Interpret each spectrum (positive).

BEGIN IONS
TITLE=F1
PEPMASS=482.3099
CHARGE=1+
186.112 100 C9H16NO3+
230.138 9 C11H20NO4+
464.300 30 C26H42NO6+
482.310 20 precursor
END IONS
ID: The ion is C26H44NO7+. It comes off at 372 s.

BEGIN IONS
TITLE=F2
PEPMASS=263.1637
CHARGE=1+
95.049 4 C6H7O+
121.101 3 C9H13+
127.075 3 C7H11O2+
145.101 8 C11H13+
149.096 4 C10H13O+
161.132 3 C12H17+
163.111 8 C11H15O+
175.111 5 C12H15O+
177.091 20 C11H13O2+
185.132 6 C14H17+
199.147 3 C15H19+
203.106 4 C13H15O2+
203.143 11 C14H19O+
205.121 3 C13H17O2+
217.122 4 C14H17O2+
217.158 7 C15H21O+
221.153 59 C14H21O2+
227.142 4 C16H19O+
235.168 4 C15H23O2+
245.117 6
245.153 16 C16H21O2+
263.163 100 precursor
END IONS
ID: The ion is C16H23O3+. It comes off at 374 s.

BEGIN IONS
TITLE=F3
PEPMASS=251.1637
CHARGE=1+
99.044 8 C5H7O2+
109.101 5 C8H13+
121.101 5 C9H13+
123.080 6 C8H11O+
133.101 5 C10H13+
135.080 6 C9H11O+
149.096 7 C10H13O+
151.075 5 C9H11O2+
163.111 7 C11H15O+
173.132 7 C13H17+
177.091 6 C11H13O2+
177.127 8 C12H17O+
187.147 7 C14H19+
191.106 14 C12H15O2+
191.142 12 C13H19O+
193.122 7 C12H17O2+
205.122 13 C13H17O2+
205.158 9 C14H21O+
215.142 10 C15H19O+
233.117 20
233.153 41 C15H21O2+
251.162 100 precursor
END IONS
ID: C15H23O3+; most likely C15H22O3 as [M+H]+. No structure assigned. It comes off at 375 s.

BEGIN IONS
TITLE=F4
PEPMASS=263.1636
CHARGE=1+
95.049 3 C6H7O+
135.080 3 C9H11O+
137.096 2 C9H13O+
149.096 3 C10H13O+
161.095 3 C11H13O+
165.091 3 C10H13O2+
175.111 5 C12H15O+
177.090 14 C11H13O2+
189.127 3 C13H17O+
191.106 2 C12H15O2+
193.122 3 C12H17O2+
199.148 4 C15H19+
203.106 4 C13H15O2+
203.142 4 C14H19O+
205.121 4 C13H17O2+
217.122 5 C14H17O2+
217.158 9 C15H21O+
221.153 20 C14H21O2+
227.142 4 C16H19O+
245.117 6
245.153 20 C16H21O2+
263.163 100 precursor
END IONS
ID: The ion is C16H23O3+. It comes off at 362 s.

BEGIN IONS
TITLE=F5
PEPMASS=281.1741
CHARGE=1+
123.080 13 C8H11O+
137.096 14 C9H13O+
151.111 17 C10H15O+
161.096 16 C11H13O+
163.111 14 C11H15O+
165.090 17 C10H13O2+
189.127 20 C13H17O+
203.143 16 C14H19O+
205.122 13 C13H17O2+
207.101 33 C12H15O3+
207.137 19 C13H19O2+
217.158 16 C15H21O+
221.115 21
221.153 58 C14H21O2+
231.138 22 C15H19O2+
235.132 18 C14H19O3+
235.168 22 C15H23O2+
245.153 39 C16H21O2+
249.148 65 C15H21O3+
263.127 21
263.163 63 C16H23O3+
281.174 100 precursor
END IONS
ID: The ion is C16H25O4+. It comes off at 376 s.

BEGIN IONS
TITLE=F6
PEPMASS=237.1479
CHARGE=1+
81.070 5 C6H9+
95.085 4 C7H11+
101.023 4 C4H5O3+
111.044 5 C6H7O2+
121.101 9 C9H13+
135.080 5 C9H11O+
149.096 5 C10H13O+
159.116 8 C12H15+
163.075 8 C10H11O2+
163.111 6 C11H15O+
173.132 7 C13H17+
177.091 10 C11H13O2+
177.127 12 C12H17O+
179.106 7 C11H15O2+
191.107 9 C12H15O2+
191.143 13 C13H19O+
201.127 9 C14H17O+
205.049 8
219.101 11
219.137 41 C14H19O2+
219.172 4
237.147 100 precursor
END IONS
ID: The ion is C14H21O3+. It comes off at 366 s.

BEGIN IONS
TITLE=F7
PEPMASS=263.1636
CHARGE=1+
99.080 2 C6H11O+
121.064 2 C8H9O+
127.075 3 C7H11O2+
147.080 4 C10H11O+
149.096 2 C10H13O+
161.096 2 C11H13O+
165.090 2 C10H13O2+
179.106 2 C11H15O2+
189.127 3 C13H17O+
191.106 5 C12H15O2+
199.147 4 C15H19+
203.106 3 C13H15O2+
203.142 3 C14H19O+
205.122 2 C13H17O2+
217.122 3 C14H17O2+
217.158 5 C15H21O+
227.142 3 C16H19O+
235.168 3 C15H23O2+
245.080 2
245.118 5
245.153 19 C16H21O2+
263.163 100 precursor
END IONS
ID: The ion is C16H23O3+. It comes off at 349 s.

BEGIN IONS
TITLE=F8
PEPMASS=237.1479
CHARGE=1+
109.101 5 C8H13+
111.044 15 C6H7O2+
121.101 11 C9H13+
133.101 4 C10H13+
149.096 5 C10H13O+
159.116 9 C12H15+
161.096 4 C11H13O+
163.075 6 C10H11O2+
163.111 5 C11H15O+
167.106 5 C10H15O2+
173.132 5 C13H17+
177.091 8 C11H13O2+
177.127 14 C12H17O+
179.106 9 C11H15O2+
181.086 4 C10H13O3+
191.106 8 C12H15O2+
191.143 13 C13H19O+
201.127 11 C14H17O+
205.049 6
219.101 7
219.137 46 C14H19O2+
237.147 100 precursor
END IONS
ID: The ion is C14H21O3+. It comes off at 364 s.

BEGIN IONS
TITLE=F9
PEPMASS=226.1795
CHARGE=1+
81.070 6 C6H9+
83.085 5 C6H11+
93.069 2 C7H9+
95.085 6 C7H11+
97.101 4 C7H13+
107.085 4 C8H11+
111.080 3 C7H11O+
114.091 2 C6H12NO+
121.101 4 C9H13+
124.112 3 C8H14N+
125.096 2 C8H13O+
128.107 2 C7H14NO+
138.127 2 C9H16N+
163.148 25 C12H19+
173.132 7 C13H17+
180.174 41 C12H22N+
181.158 12 C12H21O+
190.158 3 C13H20N+
198.185 14 C12H24NO+
208.169 9 C13H22NO+
209.153 2 C13H21O2+
226.180 100 precursor
END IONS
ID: The ion is C13H24NO2+. It comes off at 385 s.

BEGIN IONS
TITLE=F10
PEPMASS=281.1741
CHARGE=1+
123.080 18 C8H11O+
125.096 11 C8H13O+
137.096 15 C9H13O+
151.075 21 C9H11O2+
161.096 12 C11H13O+
163.111 11 C11H15O+
165.091 16 C10H13O2+
189.127 16 C13H17O+
203.142 13 C14H19O+
207.101 22 C12H15O3+
207.137 17 C13H19O2+
217.158 23 C15H21O+
221.116 17 C13H17O3+
221.153 41 C14H21O2+
231.137 15 C15H19O2+
235.131 15 C14H19O3+
235.168 25 C15H23O2+
245.153 45 C16H21O2+
249.148 52 C15H21O3+
263.126 17
263.164 74 C16H23O3+
281.174 100 precursor
END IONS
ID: The ion is C16H25O4+. It comes off at 375 s.

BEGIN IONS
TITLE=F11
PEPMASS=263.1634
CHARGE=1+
95.085 5 C7H11+
147.080 4 C10H11O+
149.095 5 C10H13O+
161.096 4 C11H13O+
165.090 3 C10H13O2+
171.116 3 C13H15+
173.096 2 C12H13O+
179.106 2 C11H15O2+
189.091 2 C12H13O2+
189.127 5 C13H17O+
191.106 5 C12H15O2+
199.147 5 C15H19+
203.106 5 C13H15O2+
203.142 3 C14H19O+
205.122 2 C13H17O2+
207.137 3 C13H19O2+
217.122 4 C14H17O2+
217.158 8 C15H21O+
227.142 5 C16H19O+
245.118 5
245.153 25 C16H21O2+
263.163 100 precursor
END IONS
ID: The ion is C16H23O3+. It comes off at 347 s.

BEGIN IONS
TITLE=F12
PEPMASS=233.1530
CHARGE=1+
95.085 2 C7H11+
119.085 4 C9H11+
131.085 1 C10H11+
133.101 2 C10H13+
145.101 2 C11H13+
159.080 2 C11H11O+
159.117 2 C12H15+
171.116 6 C13H15+
173.096 3 C12H13O+
173.132 20 C13H17+
175.111 3 C12H15O+
177.091 3 C11H13O2+
187.111 2 C13H15O+
187.148 4 C14H19+
191.106 3 C12H15O2+
191.143 2 C13H19O+
197.132 5 C15H17+
205.122 2 C13H17O2+
215.070 3
215.107 3
215.143 10 C15H19O+
233.153 100 precursor
END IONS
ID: The ion is C15H21O2+. It comes off at 357 s.

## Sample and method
Source given for the study: environmental samples
Mass spectrometer: LTQ Orbitrap Elite
Material: aerosol
Latitude and longitude as deposited: 32.87 N, 117.25 W
Method: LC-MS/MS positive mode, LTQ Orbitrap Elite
Setting: coastal air
Data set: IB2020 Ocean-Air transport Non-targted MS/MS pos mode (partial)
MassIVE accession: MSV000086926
